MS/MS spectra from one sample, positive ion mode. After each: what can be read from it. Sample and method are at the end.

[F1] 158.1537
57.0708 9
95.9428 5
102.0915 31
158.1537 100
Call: Ion C9H20NO+, likely [M+H]+ of C9H19NO; structure open. (p = 0.93). RT 2580 s.
Peak formulas, by exact mass: m/z 57.0708 C4H9+ | m/z 102.0915 C5H12NO+ (loss of C4H8) | m/z 158.1537 C9H20NO+ (precursor)
Candidates for C9H19NO [M+H]+, with the chance of each: N-tert-butyl-2,2-dimethylpropanamide, CC(C)(C)NC(=O)C(C)(C)C: 14% | N,N-dibutylformamide, CCCCN(C=O)CCCC: 6% | 3-(tert-butylamino)pentan-2-one, CCC(NC(C)(C)C)C(C)=O: 6% | other: 74%

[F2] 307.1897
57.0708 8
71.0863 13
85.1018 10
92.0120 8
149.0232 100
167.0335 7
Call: Ion C18H27O4+, likely [M+H]+ of C18H26O4; structure open. Likely class: Benzene and substituted derivatives. (p = 0.99). RT 2667 s.
Peak formulas, by exact mass: m/z 57.0708 C4H9+ | m/z 71.0863 C5H11+ | m/z 85.1018 C6H13+ | m/z 149.0232 C8H5O3+ | m/z 167.0335 C8H7O4+

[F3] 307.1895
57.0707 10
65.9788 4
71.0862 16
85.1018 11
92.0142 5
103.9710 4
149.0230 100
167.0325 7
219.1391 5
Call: Ion C18H27O4+, likely [M+H]+ of C18H26O4; structure open. Likely class: Benzene and substituted derivatives. (p = 0.99). RT 2599 s.
Peak formulas, by exact mass: m/z 57.0707 C4H9+ | m/z 71.0862 C5H11+ | m/z 85.1018 C6H13+ | m/z 149.0230 C8H5O3+ | m/z 219.1391 C14H19O2+ (loss of C4H8O2)

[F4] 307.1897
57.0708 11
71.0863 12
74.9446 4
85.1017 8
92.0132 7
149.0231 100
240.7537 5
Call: Ion C18H27O4+, likely [M+H]+ of C18H26O4; structure open. Likely class: Benzene and substituted derivatives. (p = 0.99). RT 2622 s.
Peak formulas, by exact mass: m/z 57.0708 C4H9+ | m/z 71.0863 C5H11+ | m/z 85.1017 C6H13+ | m/z 149.0231 C8H5O3+

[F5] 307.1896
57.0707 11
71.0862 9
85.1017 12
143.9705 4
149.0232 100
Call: Ion C18H27O4+, likely [M+H]+ of C18H26O4; structure open. Likely class: Benzene and substituted derivatives. (p = 0.99). RT 2678 s.
Peak formulas, by exact mass: m/z 57.0707 C4H9+ | m/z 71.0862 C5H11+ | m/z 85.1017 C6H13+ | m/z 149.0232 C8H5O3+

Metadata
Mass spectrometer: Q Exactive
This injection: method: iterative inclusion list acquisition; run type: blank
Study: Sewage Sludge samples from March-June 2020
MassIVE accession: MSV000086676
